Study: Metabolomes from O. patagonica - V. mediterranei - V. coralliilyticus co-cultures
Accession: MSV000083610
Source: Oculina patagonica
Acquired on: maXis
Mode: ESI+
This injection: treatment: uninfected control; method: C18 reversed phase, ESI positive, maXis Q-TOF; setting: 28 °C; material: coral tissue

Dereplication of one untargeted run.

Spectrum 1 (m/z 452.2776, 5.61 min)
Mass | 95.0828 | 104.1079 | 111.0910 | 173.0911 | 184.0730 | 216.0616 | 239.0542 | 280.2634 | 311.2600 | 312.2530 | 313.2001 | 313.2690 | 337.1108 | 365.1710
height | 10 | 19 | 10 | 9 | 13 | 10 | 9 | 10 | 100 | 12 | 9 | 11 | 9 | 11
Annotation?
Ion formula C21H43NO7P+; adduct and structure open. Likely class: Glycerophospholipids. Estimated probability 0.99.

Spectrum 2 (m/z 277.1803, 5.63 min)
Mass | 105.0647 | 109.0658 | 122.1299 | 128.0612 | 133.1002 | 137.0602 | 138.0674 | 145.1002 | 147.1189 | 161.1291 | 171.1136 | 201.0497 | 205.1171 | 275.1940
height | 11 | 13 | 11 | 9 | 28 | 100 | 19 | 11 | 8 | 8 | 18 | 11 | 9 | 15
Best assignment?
Ion formula C17H25O3+; adduct and structure open. Estimated probability 0.91.

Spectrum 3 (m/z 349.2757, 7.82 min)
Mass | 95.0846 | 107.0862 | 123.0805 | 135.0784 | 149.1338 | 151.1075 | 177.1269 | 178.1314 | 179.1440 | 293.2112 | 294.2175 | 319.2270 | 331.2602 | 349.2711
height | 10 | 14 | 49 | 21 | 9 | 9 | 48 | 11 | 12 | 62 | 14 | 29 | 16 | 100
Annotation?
Ion C22H37O3+, likely [M+H]+ of C22H36O3; structure open. Estimated probability 0.93.
Ranked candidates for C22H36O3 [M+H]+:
- 39% CCCC=Cc1oc(CCCCCCCCCCC(=O)O)c(C)c1C
- 61% something else

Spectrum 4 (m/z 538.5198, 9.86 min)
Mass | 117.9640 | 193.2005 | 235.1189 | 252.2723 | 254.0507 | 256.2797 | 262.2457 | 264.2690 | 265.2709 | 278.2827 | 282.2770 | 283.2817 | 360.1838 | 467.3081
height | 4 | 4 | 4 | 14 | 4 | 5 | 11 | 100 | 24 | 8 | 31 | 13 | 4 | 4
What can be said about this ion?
[M+H]+ of Cer 18:1;O2/16:0, C34H67NO3 (rule-based lipid annotation).

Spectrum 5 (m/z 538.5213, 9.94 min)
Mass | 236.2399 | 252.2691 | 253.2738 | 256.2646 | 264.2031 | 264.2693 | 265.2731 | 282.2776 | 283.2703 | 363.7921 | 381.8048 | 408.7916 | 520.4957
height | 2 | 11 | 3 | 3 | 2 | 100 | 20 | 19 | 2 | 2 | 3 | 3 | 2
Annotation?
Assigned ions: 282.2776 C18H36NO+, 264.2693 C18H34N+. Fragments are those of a ceramide. Mass fits Cer 18:1;O2/16:0, C34H67NO3, as [M+H]+.

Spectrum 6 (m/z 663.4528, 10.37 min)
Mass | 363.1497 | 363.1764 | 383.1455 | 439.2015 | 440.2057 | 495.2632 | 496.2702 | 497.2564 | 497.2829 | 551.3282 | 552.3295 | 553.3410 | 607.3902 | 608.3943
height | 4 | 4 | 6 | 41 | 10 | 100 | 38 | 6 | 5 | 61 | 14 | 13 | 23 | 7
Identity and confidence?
Tentative: Tris(2,4-di-tert-butylphenyl)phosphate (C42H63O4P, [M+H]+), CC(C)(C)c1ccc(OP(=O)(Oc2ccc(C(C)(C)C)cc2C(C)(C)C)Oc2ccc(C(C)(C)C)cc2C(C)(C)C)c(C(C)(C)C)c1, or a close isomer.

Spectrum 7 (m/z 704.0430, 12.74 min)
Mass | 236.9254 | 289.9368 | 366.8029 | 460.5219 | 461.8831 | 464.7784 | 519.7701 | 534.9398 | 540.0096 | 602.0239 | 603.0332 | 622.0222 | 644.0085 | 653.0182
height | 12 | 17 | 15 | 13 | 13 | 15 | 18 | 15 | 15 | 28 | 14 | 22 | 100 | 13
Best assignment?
Ion C19H22ClF3N3O20+; neutral C19H21ClF3N3O20, RDBE 9; structure open.
